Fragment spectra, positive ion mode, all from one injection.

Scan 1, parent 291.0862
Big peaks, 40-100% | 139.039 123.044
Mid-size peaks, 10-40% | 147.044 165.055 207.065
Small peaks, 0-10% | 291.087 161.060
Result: Level 2: epicatechin | C15H14O6 | [M+H]+ | Oc1cc(O)c2c(c1)OC(c1ccc(O)c(O)c1)C(O)C2 Ambiguous: 3`,4,4`,5,7-Pentahydroxyflavan (Oc1cc(O)c2c(c1)OC(c1ccc(O)c(O)c1)CC2O) fits too. tR 84 s.
Peaks: 291.087: precursor | 207.065: C11H11O4+ loss of C4H4O2 | 165.055: C9H9O3+ | 161.060: C10H9O2+ | 147.044: C9H7O2+ | 139.039: C7H7O3+ | 123.044: C7H7O2+

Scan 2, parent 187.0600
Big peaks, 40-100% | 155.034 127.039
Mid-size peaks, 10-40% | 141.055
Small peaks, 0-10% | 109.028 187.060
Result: Likely formula C8H10O5 ([M+H]+, ion C8H11O5+). (p = 0.96). tR 84 s.
Chance of each structure for C8H10O5 [M+H]+: 5,6-dimethoxybenzene-1,2,4-triol, COc1c(O)cc(O)c(O)c1OC: 0.08 | 3,6-dimethoxybenzene-1,2,4-triol, COc1cc(O)c(OC)c(O)c1O (in silico): 0.07 | 2,4-dimethoxybenzene-1,3,5-triol, COc1c(O)cc(O)c(OC)c1O: 0.04 | 4R-Talactone B, COC(=O)CC1=C(O)C(=O)OC1C: 0.04 | not listed: 0.77
Peaks: 187.060: precursor | 155.034: C7H7O4+ loss of CH4O | 141.055: C7H9O3+ loss of CH2O2 | 127.039: C6H7O3+ loss of C2H4O2 | 109.028: C6H5O2+ loss of C2H6O3

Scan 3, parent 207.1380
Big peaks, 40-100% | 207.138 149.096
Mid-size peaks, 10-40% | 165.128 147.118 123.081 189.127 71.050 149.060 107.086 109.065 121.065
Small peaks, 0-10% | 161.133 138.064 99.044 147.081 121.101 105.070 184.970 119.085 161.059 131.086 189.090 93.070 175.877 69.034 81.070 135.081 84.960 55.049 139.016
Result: The ion is C13H19O2+. (p = 1.00). tR 73 s.
Peaks: 207.138: precursor | 189.127: C13H17O+ loss of H2O | 165.128: C11H17O+ loss of C2H2O | 161.133: C12H17+ loss of CH2O2 | 149.096: C10H13O+ loss of C3H6O | 149.060: C9H9O2+ loss of C4H10 | 147.118: C11H15+ loss of C2H4O2 | 147.081: C10H11O+ loss of C3H8O | 135.081: C9H11O+ loss of C4H8O | 131.086: C10H11+ loss of C3H8O2 | 123.081: C8H11O+ loss of C5H8O | 121.101: C9H13+ loss of C4H6O2 | 121.065: C8H9O+ loss of C5H10O | 119.085: C9H11+ loss of C4H8O2 | 109.065: C7H9O+ loss of C6H10O | 107.086: C8H11+ | 105.070: C8H9+ | 99.044: C5H7O2+ | 93.070: C7H9+ | 81.070: C6H9+ | 71.050: C4H7O+ | 69.034: C4H5O+

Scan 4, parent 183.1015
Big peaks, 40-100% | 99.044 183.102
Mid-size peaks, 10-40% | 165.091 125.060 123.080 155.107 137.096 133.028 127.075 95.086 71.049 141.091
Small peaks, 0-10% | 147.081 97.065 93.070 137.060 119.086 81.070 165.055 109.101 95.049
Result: Likely formula C10H14O3 ([M+H]+, ion C10H15O3+). (p = 0.81). tR 72 s.
Peaks: 183.102: precursor | 165.091: C10H13O2+ loss of H2O | 155.107: C9H15O2+ loss of CO | 147.081: C10H11O+ loss of 2 H2O | 141.091: C8H13O2+ loss of C2H2O | 137.096: C9H13O+ loss of CH2O2 | 137.060: C8H9O2+ loss of C2H6O | 127.075: C7H11O2+ loss of C3H4O | 125.060: C7H9O2+ loss of C3H6O | 123.080: C8H11O+ loss of C2H4O2 | 119.086: C9H11+ loss of CH2O2 + H2O | 109.101: C8H13+ loss of C2H2O3 | 99.044: C5H7O2+ loss of C5H8O | 97.065: C6H9O+ loss of C4H6O2 | 95.086: C7H11+ loss of C3H4O3 | 95.049: C6H7O+ loss of C4H8O2 | 93.070: C7H9+ loss of C3H6O3 | 81.070: C6H9+ | 71.049: C4H7O+

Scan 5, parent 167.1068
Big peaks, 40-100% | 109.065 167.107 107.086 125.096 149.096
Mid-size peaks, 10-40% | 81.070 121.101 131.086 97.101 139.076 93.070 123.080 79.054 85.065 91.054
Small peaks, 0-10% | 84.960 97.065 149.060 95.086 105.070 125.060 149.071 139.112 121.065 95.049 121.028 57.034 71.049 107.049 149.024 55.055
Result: The ion is C10H15O2+. (p = 1.00). tR 70 s.
Peaks: 167.107: precursor | 149.096: C10H13O+ loss of H2O | 139.112: C9H15O+ loss of CO | 139.076: C8H11O2+ loss of C2H4 | 131.086: C10H11+ loss of 2 H2O | 125.096: C8H13O+ loss of C2H2O | 125.060: C7H9O2+ loss of C3H6 | 123.080: C8H11O+ loss of C2H4O | 121.101: C9H13+ loss of CH2O2 | 121.065: C8H9O+ loss of C2H6O | 109.065: C7H9O+ loss of C3H6O | 107.086: C8H11+ loss of C2H4O2 | 107.049: C7H7O+ loss of C3H8O | 105.070: C8H9+ loss of C2H6O2 | 97.101: C7H13+ loss of C3H2O2 | 97.065: C6H9O+ loss of C4H6O | 95.086: C7H11+ loss of C3H4O2 | 95.049: C6H7O+ loss of C4H8O | 93.070: C7H9+ loss of C3H6O2 | 91.054: C7H7+ loss of C3H8O2 | 85.065: C5H9O+ loss of C5H6O | 81.070: C6H9+ loss of C4H6O2 | 79.054: C6H7+ loss of C4H8O2 | 71.049: C4H7O+ loss of C6H8O | 57.034: C3H5O+ | 55.055: C4H7+

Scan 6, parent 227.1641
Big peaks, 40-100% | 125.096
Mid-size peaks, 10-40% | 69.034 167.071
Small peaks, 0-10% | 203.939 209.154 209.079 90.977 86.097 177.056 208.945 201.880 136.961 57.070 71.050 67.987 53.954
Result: The ion is C13H23O3+. (p = 0.93). tR 83 s.
Peaks: 209.154: C13H21O2+ loss of H2O | 125.096: C8H13O+ | 71.050: C4H7O+ | 69.034: C4H5O+ | 57.070: C4H9+

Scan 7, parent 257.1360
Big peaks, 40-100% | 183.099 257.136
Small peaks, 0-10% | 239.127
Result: The ion is C11H22NaO5+. (p = 0.95). tR 85 s.
Chance of each structure for C11H22O5 [M+Na]+: Methyl 3,7,9-trihydroxydecanoate, COC(=O)CC(O)CCCC(O)CC(C)O: 0.09 | not listed: 0.91
Peaks: 257.136: precursor | 183.099: C8H16NaO3+ loss of C3H6O2

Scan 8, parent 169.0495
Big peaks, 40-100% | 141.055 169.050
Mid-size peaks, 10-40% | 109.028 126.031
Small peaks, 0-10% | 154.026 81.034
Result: Likely formula C8H8O4 ([M+H]+, ion C8H9O4+). (p = 0.85). tR 87 s.
Chance of each structure for C8H8O4 [M+H]+: 2,6-Dimethoxyquinone, COC1=CC(=O)C=C(OC)C1=O: 0.30 | 2,5-Dimethoxy-1,4-benzoquinone, COC1=CC(=O)C(OC)=CC1=O: 0.17 | 4,5-dimethoxycyclohexa-3,5-diene-1,2-dione, COC1=CC(=O)C(=O)C=C1OC: 0.09 | 3,5-dimethoxycyclohexa-3,5-diene-1,2-dione, COC1=CC(=O)C(=O)C(OC)=C1: 0.05 | not listed: 0.39
Peaks: 169.050: precursor | 141.055: C7H9O3+ loss of CO | 126.031: C6H6O3+• | 109.028: C6H5O2+ loss of C2H4O2 | 81.034: C5H5O+ loss of C3H4O3

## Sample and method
Sample origin: Homo sapiens
Instrument: Q Exactive
Sample metadata: time: day 8; treatment: bacteriophage therapy with antibiotics; clinical group: Staphylococcus aureus device infection; extract: methanol-water (4:1); method: C18 reverse phase, positive ESI, Q Exactive; material: saliva swab
Title: Bacteriophage
Tags: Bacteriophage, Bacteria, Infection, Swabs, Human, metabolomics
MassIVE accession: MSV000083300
